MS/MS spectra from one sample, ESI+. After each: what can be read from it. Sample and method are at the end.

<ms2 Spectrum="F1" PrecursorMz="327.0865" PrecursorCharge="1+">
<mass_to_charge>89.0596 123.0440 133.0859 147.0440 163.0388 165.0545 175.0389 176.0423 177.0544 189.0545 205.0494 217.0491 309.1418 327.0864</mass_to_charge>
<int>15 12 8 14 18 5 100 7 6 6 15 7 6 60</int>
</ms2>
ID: Ion formula C18H15O6+; adduct and structure open. Confidence 1.00. Observed at 177 s.
Peak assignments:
- 327.0864 C18H15O6+ precursor
- 217.0491 C12H9O4+
- 205.0494 C11H9O4+
- 189.0545 C11H9O3+
- 177.0544 C10H9O3+
- 175.0389 C10H7O3+
- 165.0545 C9H9O3+
- 163.0388 C9H7O3+
- 147.0440 C9H7O2+
- 123.0440 C7H7O2+

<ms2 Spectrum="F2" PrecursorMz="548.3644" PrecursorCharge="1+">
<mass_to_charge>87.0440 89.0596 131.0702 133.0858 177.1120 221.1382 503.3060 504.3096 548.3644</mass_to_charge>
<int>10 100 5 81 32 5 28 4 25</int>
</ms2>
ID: Ion C24H54NO12+, likely [M+NH4]+ of C24H50O12; structure open. Confidence 0.93. Observed at 178 s.
Candidates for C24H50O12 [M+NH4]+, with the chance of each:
- CCOCCOCCOCCOCCOCCOCCOCCOCCOCCOCCOCCO (in silico): 0.13
- not listed: 0.87
Peak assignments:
- 548.3644 C24H54NO12+ precursor
- 503.3060 C22H47O12+ loss of C2H7N
- 221.1382 C10H21O5+
- 177.1120 C8H17O4+
- 133.0858 C6H13O3+
- 131.0702 C6H11O3+
- 89.0596 C4H9O2+
- 87.0440 C4H7O2+

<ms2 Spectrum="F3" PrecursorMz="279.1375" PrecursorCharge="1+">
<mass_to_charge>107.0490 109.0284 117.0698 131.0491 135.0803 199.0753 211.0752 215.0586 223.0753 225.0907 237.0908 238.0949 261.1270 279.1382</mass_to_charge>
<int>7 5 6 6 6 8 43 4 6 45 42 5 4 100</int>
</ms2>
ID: Ion formula C19H19O2+; adduct and structure open. Confidence 0.99. Observed at 179 s.
Peak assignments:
- 279.1382 C19H19O2+ precursor
- 261.1270 C19H17O+ loss of H2O
- 237.0908 C16H13O2+ loss of C3H6
- 225.0907 C15H13O2+ loss of C4H6
- 223.0753 C15H11O2+ loss of C4H8
- 211.0752 C14H11O2+ loss of C5H8
- 199.0753 C13H11O2+ loss of C6H8
- 135.0803 C9H11O+
- 131.0491 C9H7O+
- 117.0698 C9H9+
- 109.0284 C6H5O2+
- 107.0490 C7H7O+

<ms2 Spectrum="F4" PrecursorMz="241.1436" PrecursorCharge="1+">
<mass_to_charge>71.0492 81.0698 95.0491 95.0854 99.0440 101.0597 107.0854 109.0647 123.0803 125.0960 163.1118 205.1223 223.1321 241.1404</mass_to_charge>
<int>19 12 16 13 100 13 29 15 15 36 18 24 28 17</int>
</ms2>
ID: Ion C13H21O4+, likely [M+H]+ of C13H20O4; structure open. Confidence 0.83. Observed at 181 s.
Peak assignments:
- 223.1321 C13H19O3+ loss of H2O
- 205.1223 C13H17O2+ loss of 2 H2O
- 163.1118 C11H15O+ loss of C2H6O3
- 125.0960 C8H13O+
- 123.0803 C8H11O+
- 109.0647 C7H9O+
- 107.0854 C8H11+
- 101.0597 C5H9O2+
- 99.0440 C5H7O2+
- 95.0854 C7H11+
- 95.0491 C6H7O+
- 81.0698 C6H9+
- 71.0492 C4H7O+

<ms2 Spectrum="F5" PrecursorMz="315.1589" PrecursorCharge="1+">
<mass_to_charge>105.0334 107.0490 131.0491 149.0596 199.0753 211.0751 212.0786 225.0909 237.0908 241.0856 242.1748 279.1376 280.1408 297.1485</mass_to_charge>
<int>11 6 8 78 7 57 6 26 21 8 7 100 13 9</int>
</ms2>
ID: Ion formula C19H23O4+; adduct and structure open. Confidence 1.00. Observed at 181 s.
Peak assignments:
- 297.1485 C19H21O3+ loss of H2O
- 279.1376 C19H19O2+ loss of 2 H2O
- 241.0856 C15H13O3+ loss of C4H10O
- 237.0908 C16H13O2+ loss of C3H10O2
- 225.0909 C15H13O2+ loss of C4H10O2
- 211.0751 C14H11O2+
- 199.0753 C13H11O2+
- 149.0596 C9H9O2+
- 131.0491 C9H7O+
- 107.0490 C7H7O+
- 105.0334 C7H5O+

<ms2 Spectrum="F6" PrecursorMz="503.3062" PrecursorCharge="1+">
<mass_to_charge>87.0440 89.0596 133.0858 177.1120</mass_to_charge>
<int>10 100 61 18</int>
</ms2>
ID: Level 2: undecaethylene glycol | C22H46O12 | [M+H]+ | OCCOCCOCCOCCOCCOCCOCCOCCOCCOCCOCCO. Observed at 182 s.
Peak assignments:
- 177.1120 C8H17O4+
- 133.0858 C6H13O3+
- 89.0596 C4H9O2+
- 87.0440 C4H7O2+

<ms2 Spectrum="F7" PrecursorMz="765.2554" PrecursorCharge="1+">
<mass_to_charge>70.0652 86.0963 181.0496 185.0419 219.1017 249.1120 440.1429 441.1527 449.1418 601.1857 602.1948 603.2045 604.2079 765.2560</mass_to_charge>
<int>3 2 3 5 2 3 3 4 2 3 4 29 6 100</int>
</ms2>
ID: [M+Na]+, C34H46O18, COc1cc(C2OCC3C(c4cc(OC)c(OC5OC(CO)C(O)C(O)C5O)c(OC)c4)OCC23)cc(OC)c1OC1OC(CO)C(O)C(O)C1O, Eleutheroside E [level 2] Regioisomers cannot be ruled out by MS2. Observed at 183 s.
Peak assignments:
- 765.2560 C34H46NaO18+ precursor
- 603.2045 C28H36NaO13+
- 602.1948 C28H35NaO13+•
- 449.1418 C20H26NaO10+
- 441.1527 C22H26NaO8+
- 185.0419 C6H10NaO5+

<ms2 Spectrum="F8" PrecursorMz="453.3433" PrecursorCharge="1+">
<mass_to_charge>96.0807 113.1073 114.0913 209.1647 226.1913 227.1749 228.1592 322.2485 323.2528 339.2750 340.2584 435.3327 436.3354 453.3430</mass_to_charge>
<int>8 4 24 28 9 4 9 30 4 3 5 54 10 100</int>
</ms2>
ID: Ion formula C24H45N4O4+; adduct and structure open. Class: Lactams. Confidence 0.99. Observed at 183 s.
Peak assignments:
- 453.3430 C24H45N4O4+ precursor
- 435.3327 C24H43N4O3+ loss of H2O
- 340.2584 C18H34N3O3+
- 339.2750 C18H35N4O2+
- 322.2485 C18H32N3O2+
- 228.1592 C12H22NO3+
- 227.1749 C12H23N2O2+
- 226.1913 C12H24N3O+
- 209.1647 C12H21N2O+
- 114.0913 C6H12NO+
- 113.1073 C6H13N2+
- 96.0807 C6H10N+

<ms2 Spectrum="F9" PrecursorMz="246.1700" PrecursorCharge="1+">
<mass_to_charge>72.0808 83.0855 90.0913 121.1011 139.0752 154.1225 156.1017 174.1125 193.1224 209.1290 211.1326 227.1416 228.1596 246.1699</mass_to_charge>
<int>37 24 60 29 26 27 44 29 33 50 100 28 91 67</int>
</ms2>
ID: Tentative composition C12H24NO4+. Confidence 0.78. Observed at 185 s.
Peak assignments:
- 246.1699 C12H24NO4+ precursor
- 228.1596 C12H22NO3+ loss of H2O
- 211.1326 C12H19O3+ loss of H2O + NH3
- 193.1224 C12H17O2+ loss of 2 H2O + NH3
- 174.1125 C8H16NO3+ loss of C4H8O
- 156.1017 C8H14NO2+ loss of C4H10O2
- 154.1225 C9H16NO+ loss of C3H8O3
- 121.1011 C9H13+
- 90.0913 C4H12NO+
- 83.0855 C6H11+
- 72.0808 C4H10N+

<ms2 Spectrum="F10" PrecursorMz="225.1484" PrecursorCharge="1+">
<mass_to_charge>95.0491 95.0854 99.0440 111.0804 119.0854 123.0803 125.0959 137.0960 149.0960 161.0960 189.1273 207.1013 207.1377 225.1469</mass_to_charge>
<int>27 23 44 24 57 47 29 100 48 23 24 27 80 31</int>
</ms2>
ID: Ion formula C13H21O3+; adduct and structure open. Confidence 1.00. Observed at 186 s.
Peak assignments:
- 225.1469 C13H21O3+ precursor
- 207.1377 C13H19O2+ loss of H2O
- 189.1273 C13H17O+ loss of 2 H2O
- 161.0960 C11H13O+ loss of C2H8O2
- 149.0960 C10H13O+ loss of C3H8O2
- 137.0960 C9H13O+ loss of C4H8O2
- 125.0959 C8H13O+
- 123.0803 C8H11O+
- 119.0854 C9H11+
- 111.0804 C7H11O+
- 99.0440 C5H7O2+
- 95.0854 C7H11+
- 95.0491 C6H7O+

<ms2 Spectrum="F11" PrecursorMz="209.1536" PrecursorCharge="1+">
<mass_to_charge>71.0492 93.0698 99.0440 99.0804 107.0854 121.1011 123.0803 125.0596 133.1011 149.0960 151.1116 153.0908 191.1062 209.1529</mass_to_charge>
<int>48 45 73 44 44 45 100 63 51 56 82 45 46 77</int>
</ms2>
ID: Ion formula C13H21O2+; adduct and structure open. Confidence 1.00. Observed at 187 s.
Peak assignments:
- 209.1529 C13H21O2+ precursor
- 153.0908 C9H13O2+ loss of C4H8
- 151.1116 C10H15O+ loss of C3H6O
- 149.0960 C10H13O+ loss of C3H8O
- 133.1011 C10H13+ loss of C3H8O2
- 125.0596 C7H9O2+ loss of C6H12
- 123.0803 C8H11O+ loss of C5H10O
- 121.1011 C9H13+ loss of C4H8O2
- 107.0854 C8H11+
- 99.0804 C6H11O+
- 99.0440 C5H7O2+
- 93.0698 C7H9+
- 71.0492 C4H7O+

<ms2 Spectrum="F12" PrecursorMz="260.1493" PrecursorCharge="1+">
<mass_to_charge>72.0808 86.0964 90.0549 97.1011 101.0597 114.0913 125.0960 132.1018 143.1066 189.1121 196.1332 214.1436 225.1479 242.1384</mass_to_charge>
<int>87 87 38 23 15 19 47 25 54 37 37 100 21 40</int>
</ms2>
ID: Ion C12H22NO5+, likely [M+H]+ of C12H21NO5; structure open. Confidence 0.98. Observed at 188 s.
Candidates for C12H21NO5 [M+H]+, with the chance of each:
- CC(NC(=O)CCCCCCCC(=O)O)C(=O)O (in silico): 0.13
- not listed: 0.87
Peak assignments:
- 242.1384 C12H20NO4+ loss of H2O
- 214.1436 C11H20NO3+ loss of CH2O2
- 196.1332 C11H18NO2+ loss of CH2O2 + H2O
- 189.1121 C9H17O4+ loss of C3H5NO
- 143.1066 C8H15O2+
- 132.1018 C6H14NO2+
- 125.0960 C8H13O+
- 114.0913 C6H12NO+
- 101.0597 C5H9O2+
- 97.1011 C7H13+
- 90.0549 C3H8NO2+
- 86.0964 C5H12N+
- 72.0808 C4H10N+

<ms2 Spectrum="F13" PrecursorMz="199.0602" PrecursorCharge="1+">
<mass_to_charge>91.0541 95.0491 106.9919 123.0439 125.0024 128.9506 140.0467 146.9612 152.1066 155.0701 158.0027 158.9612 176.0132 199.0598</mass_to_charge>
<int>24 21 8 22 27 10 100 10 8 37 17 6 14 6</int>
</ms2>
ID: Ion C9H11O5+, likely [M+H]+ of C9H10O5; structure open. Confidence 1.00. Observed at 188 s.
Candidates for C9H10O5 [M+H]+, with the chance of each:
- Syringic acid, COc1cc(C(=O)O)cc(OC)c1O: 0.30
- 3-Hydroxy-4,5-dimethoxybenzoic acid, COc1cc(C(=O)O)cc(O)c1OC: 0.24
- not listed: 0.46
Peak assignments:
- 199.0598 C9H11O5+ precursor
- 155.0701 C8H11O3+ loss of CO2
- 140.0467 C7H8O3+•
- 123.0439 C7H7O2+ loss of C2H4O3
- 95.0491 C6H7O+
- 91.0541 C7H7+

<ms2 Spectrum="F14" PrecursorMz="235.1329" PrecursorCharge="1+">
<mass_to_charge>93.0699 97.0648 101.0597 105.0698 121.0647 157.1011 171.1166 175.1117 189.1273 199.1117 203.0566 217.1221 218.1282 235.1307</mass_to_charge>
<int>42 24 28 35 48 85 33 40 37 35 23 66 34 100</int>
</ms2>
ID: Unknown. Observed at 190 s.

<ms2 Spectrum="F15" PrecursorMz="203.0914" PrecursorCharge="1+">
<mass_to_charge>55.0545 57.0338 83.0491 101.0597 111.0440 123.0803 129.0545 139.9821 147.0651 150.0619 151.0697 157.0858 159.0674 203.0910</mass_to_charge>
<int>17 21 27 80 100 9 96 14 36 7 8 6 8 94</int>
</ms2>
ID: Ion formula C9H15O5+; adduct and structure open. Confidence 0.99. Observed at 191 s.
Peak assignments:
- 203.0910 C9H15O5+ precursor
- 157.0858 C8H13O3+ loss of CH2O2
- 147.0651 C6H11O4+ loss of C3H4O
- 129.0545 C6H9O3+ loss of C3H6O2
- 123.0803 C8H11O+ loss of CH4O4
- 111.0440 C6H7O2+ loss of C3H8O3
- 101.0597 C5H9O2+
- 83.0491 C5H7O+
- 57.0338 C3H5O+
- 55.0545 C4H7+

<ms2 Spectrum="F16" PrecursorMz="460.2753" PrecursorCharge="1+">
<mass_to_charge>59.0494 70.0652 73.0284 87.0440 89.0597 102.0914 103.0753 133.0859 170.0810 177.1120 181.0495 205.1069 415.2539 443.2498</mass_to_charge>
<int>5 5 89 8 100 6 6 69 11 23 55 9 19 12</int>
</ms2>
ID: Ion C19H42NO11+, likely [M+NH4]+ of C19H38O11; structure open. Confidence 0.92. Observed at 193 s.
Candidates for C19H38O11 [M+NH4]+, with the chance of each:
- O=COCCOCCOCCOCCOCCOCCOCCOCCOCCO (in silico): 0.21
- not listed: 0.79
Peak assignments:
- 443.2498 C19H39O11+ loss of NH3
- 415.2539 C18H39O10+ loss of CH3NO
- 205.1069 C9H17O5+
- 181.0495 C9H9O4+
- 177.1120 C8H17O4+
- 170.0810 C8H12NO3+
- 133.0859 C6H13O3+
- 103.0753 C5H11O2+
- 89.0597 C4H9O2+
- 87.0440 C4H7O2+
- 73.0284 C3H5O2+
- 59.0494 C3H7O+

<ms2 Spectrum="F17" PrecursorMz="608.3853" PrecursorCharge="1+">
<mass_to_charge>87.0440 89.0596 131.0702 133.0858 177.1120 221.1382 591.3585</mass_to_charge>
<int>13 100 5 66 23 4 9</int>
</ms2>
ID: [M+NH4]+, C26H54O14, OCCOCCOCCOCCOCCOCCOCCOCCOCCOCCOCCOCCOCCO, HO-PEG13-OH [level 2]. Observed at 193 s.
Peak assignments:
- 221.1382 C10H21O5+
- 177.1120 C8H17O4+
- 133.0858 C6H13O3+
- 89.0596 C4H9O2+
- 87.0440 C4H7O2+

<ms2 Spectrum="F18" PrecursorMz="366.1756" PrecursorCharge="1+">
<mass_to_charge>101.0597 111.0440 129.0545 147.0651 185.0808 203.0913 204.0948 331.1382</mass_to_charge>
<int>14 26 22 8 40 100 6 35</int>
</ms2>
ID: Ion formula C15H28NO9+; adduct and structure open. Confidence 1.00. Observed at 193 s.
Peak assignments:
- 331.1382 C15H23O8+ loss of H2O + NH3
- 203.0913 C9H15O5+
- 185.0808 C9H13O4+
- 147.0651 C6H11O4+
- 129.0545 C6H9O3+
- 111.0440 C6H7O2+
- 101.0597 C5H9O2+

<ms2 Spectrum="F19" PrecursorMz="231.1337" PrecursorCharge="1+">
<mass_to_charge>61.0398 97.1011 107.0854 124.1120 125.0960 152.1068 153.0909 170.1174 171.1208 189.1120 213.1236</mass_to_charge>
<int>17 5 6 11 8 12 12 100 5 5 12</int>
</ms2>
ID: Ion C10H19N2O4+, likely [M+H]+ of C10H18N2O4; structure open. Confidence 0.98. Observed at 194 s.
Candidates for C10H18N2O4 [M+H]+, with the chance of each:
- NC(=O)NC(=O)CCCCCCCC(=O)O (in silico): 0.22
- not listed: 0.78
Peak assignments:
- 213.1236 C10H17N2O3+ loss of H2O
- 189.1120 C9H17O4+ loss of CH2N2
- 170.1174 C9H16NO2+ loss of CH3NO2
- 153.0909 C9H13O2+ loss of CH6N2O2
- 152.1068 C9H14NO+ loss of CH5NO3
- 125.0960 C8H13O+
- 124.1120 C8H14N+
- 107.0854 C8H11+
- 97.1011 C7H13+

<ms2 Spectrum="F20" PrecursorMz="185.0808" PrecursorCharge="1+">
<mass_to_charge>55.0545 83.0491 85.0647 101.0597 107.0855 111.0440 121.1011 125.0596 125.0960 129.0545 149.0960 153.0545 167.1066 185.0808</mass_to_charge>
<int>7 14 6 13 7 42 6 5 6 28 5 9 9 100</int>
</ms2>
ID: Ion formula C9H13O4+; adduct and structure open. Confidence 0.99. Co-elutes with F18, which gives this ion as a fragment: possibly formed in the source. Observed at 194 s.
Peak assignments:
- 185.0808 C9H13O4+ precursor
- 153.0545 C8H9O3+ loss of CH4O
- 129.0545 C6H9O3+ loss of C3H4O
- 125.0596 C7H9O2+ loss of C2H4O2
- 111.0440 C6H7O2+ loss of C3H6O2
- 107.0855 C8H11+ loss of CH2O4
- 101.0597 C5H9O2+ loss of C4H4O2
- 85.0647 C5H9O+
- 83.0491 C5H7O+
- 55.0545 C4H7+

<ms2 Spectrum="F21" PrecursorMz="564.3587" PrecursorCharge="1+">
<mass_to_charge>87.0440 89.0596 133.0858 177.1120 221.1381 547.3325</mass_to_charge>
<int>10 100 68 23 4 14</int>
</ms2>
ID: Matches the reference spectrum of dodecaethylene glycol. Formula C24H50O13, ion [M+NH4]+, structure OCCOCCOCCOCCOCCOCCOCCOCCOCCOCCOCCOCCO. Observed at 194 s.
Peak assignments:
- 547.3325 C24H51O13+ loss of NH3
- 221.1381 C10H21O5+
- 177.1120 C8H17O4+
- 133.0858 C6H13O3+
- 89.0596 C4H9O2+
- 87.0440 C4H7O2+

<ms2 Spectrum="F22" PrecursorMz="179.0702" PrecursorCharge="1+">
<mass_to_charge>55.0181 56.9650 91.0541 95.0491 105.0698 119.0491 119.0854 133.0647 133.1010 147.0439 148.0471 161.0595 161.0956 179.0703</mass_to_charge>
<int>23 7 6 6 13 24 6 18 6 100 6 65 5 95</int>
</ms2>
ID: C10H10O3, seen as [M+H]+. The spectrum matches Coniferyl aldehyde, COc1cc(C=CC=O)ccc1O (MSI level 2). Observed at 195 s.
Peak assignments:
- 179.0703 C10H11O3+ precursor
- 161.0595 C10H9O2+ loss of H2O
- 147.0439 C9H7O2+ coumaroyl acylium
- 133.0647 C9H9O+ loss of CH2O2
- 119.0491 C8H7O+ loss of C2H4O2
- 105.0698 C8H9+ loss of C2H2O3
- 95.0491 C6H7O+ loss of C4H4O2
- 91.0541 C7H7+ benzyl/tropylium
- 55.0181 C3H3O+

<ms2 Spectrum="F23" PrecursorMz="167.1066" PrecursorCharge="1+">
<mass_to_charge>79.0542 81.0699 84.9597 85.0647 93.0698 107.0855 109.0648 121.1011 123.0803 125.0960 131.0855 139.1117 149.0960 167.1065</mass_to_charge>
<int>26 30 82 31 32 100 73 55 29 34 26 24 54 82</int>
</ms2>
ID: Ion formula C10H15O2+; adduct and structure open. Confidence 1.00. Observed at 196 s.
Peak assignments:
- 167.1065 C10H15O2+ precursor
- 149.0960 C10H13O+ loss of H2O
- 139.1117 C9H15O+ loss of CO
- 131.0855 C10H11+ loss of 2 H2O
- 125.0960 C8H13O+ loss of C2H2O
- 123.0803 C8H11O+ loss of C2H4O
- 121.1011 C9H13+ loss of CH2O2
- 109.0648 C7H9O+ loss of C3H6O
- 107.0855 C8H11+ loss of C2H4O2
- 93.0698 C7H9+ loss of C3H6O2
- 85.0647 C5H9O+ loss of C5H6O
- 81.0699 C6H9+ loss of C4H6O2
- 79.0542 C6H7+ loss of C4H8O2

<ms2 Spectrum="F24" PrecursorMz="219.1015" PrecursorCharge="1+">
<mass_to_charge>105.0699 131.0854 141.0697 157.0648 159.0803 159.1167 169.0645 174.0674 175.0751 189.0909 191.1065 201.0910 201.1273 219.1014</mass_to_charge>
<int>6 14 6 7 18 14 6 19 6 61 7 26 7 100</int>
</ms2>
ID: Ion formula C13H15O3+; adduct and structure open. Confidence 1.00. Observed at 196 s.
Peak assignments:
- 219.1014 C13H15O3+ precursor
- 201.0910 C13H13O2+ loss of H2O
- 191.1065 C12H15O2+ loss of CO
- 189.0909 C12H13O2+ loss of CH2O
- 175.0751 C11H11O2+ loss of C2H4O
- 174.0674 C11H10O2+•
- 169.0645 C12H9O+ loss of CH6O2
- 159.0803 C11H11O+ loss of C2H4O2
- 157.0648 C11H9O+ loss of C2H6O2
- 141.0697 C11H9+ loss of C2H6O3
- 131.0854 C10H11+ loss of C3H4O3
- 105.0699 C8H9+

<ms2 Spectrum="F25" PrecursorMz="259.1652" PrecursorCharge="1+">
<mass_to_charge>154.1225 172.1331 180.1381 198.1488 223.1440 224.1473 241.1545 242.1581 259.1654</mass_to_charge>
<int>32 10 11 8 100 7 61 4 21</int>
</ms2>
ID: Ion C12H23N2O4+, likely [M+H]+ of C12H22N2O4; structure open. Confidence 0.91. Observed at 197 s.
Peak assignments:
- 259.1654 C12H23N2O4+ precursor
- 241.1545 C12H21N2O3+ loss of H2O
- 223.1440 C12H19N2O2+ loss of 2 H2O
- 198.1488 C11H20NO2+ loss of CH3NO2
- 180.1381 C11H18NO+ loss of CH5NO3
- 172.1331 C9H18NO2+ loss of C3H5NO2
- 154.1225 C9H16NO+

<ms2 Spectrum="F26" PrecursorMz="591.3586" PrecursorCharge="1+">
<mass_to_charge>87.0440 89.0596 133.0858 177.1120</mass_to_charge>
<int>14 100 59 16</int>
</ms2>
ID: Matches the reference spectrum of HO-PEG13-OH. Formula C26H54O14, ion [M+H]+, structure OCCOCCOCCOCCOCCOCCOCCOCCOCCOCCOCCOCCOCCO. Observed at 197 s.
Peak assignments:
- 177.1120 C8H17O4+
- 133.0858 C6H13O3+
- 89.0596 C4H9O2+
- 87.0440 C4H7O2+

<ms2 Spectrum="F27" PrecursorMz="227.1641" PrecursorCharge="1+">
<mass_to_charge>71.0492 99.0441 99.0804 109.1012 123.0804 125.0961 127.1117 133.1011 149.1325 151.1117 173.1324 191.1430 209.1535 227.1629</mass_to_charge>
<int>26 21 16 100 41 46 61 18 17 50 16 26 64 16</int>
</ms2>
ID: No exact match. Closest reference: 7-methylidene-10-oxo-4-propan-2-ylundec-5-enoic acid, C=C(C=CC(CCC(=O)O)C(C)C)CCC(C)=O ([M+H]+ 253.1798), shifted by -26.0157 (-C2H2). Formula C13H22O3, [M+H]+. The formula is firmer than the structure. Observed at 197 s.
Peak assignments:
- 227.1629 C13H23O3+ precursor
- 209.1535 C13H21O2+ loss of H2O
- 191.1430 C13H19O+ loss of 2 H2O
- 173.1324 C13H17+ loss of 3 H2O
- 151.1117 C10H15O+ loss of C3H8O2
- 149.1325 C11H17+ loss of C2H6O3
- 133.1011 C10H13+ loss of C3H10O3
- 127.1117 C8H15O+
- 123.0804 C8H11O+
- 109.1012 C8H13+
- 99.0441 C5H7O2+
- 71.0492 C4H7O+

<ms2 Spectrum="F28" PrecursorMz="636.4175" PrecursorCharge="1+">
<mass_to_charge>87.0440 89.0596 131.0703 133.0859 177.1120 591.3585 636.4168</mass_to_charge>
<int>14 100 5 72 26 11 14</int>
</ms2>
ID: Ion C28H62NO14+, likely [M+NH4]+ of C28H58O14; structure open. Confidence 0.94. Observed at 198 s.
Candidates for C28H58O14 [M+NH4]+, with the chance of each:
- CCOCCOCCOCCOCCOCCOCCOCCOCCOCCOCCOCCOCCOCCO: 0.19
- OCCOCCOCCOCCOCCOCCOCCCCOCCOCCOCCOCCOCCOCCO (in silico): 0.13
- not listed: 0.68
Peak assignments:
- 636.4168 C28H62NO14+ precursor
- 591.3585 C26H55O14+ loss of C2H7N
- 177.1120 C8H17O4+
- 133.0859 C6H13O3+
- 131.0703 C6H11O3+
- 89.0596 C4H9O2+
- 87.0440 C4H7O2+

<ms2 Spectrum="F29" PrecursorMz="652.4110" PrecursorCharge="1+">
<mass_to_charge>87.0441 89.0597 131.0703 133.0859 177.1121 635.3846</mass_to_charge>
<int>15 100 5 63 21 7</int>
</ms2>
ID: Tentative: HO-PEG14-OH (C28H58O15, [M+NH4]+), C(COCCOCCOCCOCCOCCOCCOCCO)OCCOCCOCCOCCOCCOCCO, or a close isomer. Observed at 198 s.
Peak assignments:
- 177.1121 C8H17O4+
- 133.0859 C6H13O3+
- 131.0703 C6H11O3+
- 89.0597 C4H9O2+
- 87.0441 C4H7O2+

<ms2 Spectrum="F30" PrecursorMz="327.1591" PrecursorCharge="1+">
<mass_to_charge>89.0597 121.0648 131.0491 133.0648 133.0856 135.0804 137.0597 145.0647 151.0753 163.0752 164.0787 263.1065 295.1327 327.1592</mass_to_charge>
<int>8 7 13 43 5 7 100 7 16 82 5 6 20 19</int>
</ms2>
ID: Ion formula C20H23O4+; adduct and structure open. Confidence 1.00. Observed at 198 s.
Peak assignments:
- 327.1592 C20H23O4+ precursor
- 295.1327 C19H19O3+ loss of CH4O
- 263.1065 C18H15O2+ loss of C2H8O2
- 163.0752 C10H11O2+
- 151.0753 C9H11O2+
- 145.0647 C10H9O+
- 137.0597 C8H9O2+
- 135.0804 C9H11O+
- 133.0648 C9H9O+
- 131.0491 C9H7O+
- 121.0648 C8H9O+

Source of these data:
Source given for the study: built environment
Instrument: Q Exactive
Surface location: stair_handrail
Setting: office building
Extract: 50% ethanol
Method: C18 positive ESI Q Exactive Plus
Material: metal surface swab
Dataset: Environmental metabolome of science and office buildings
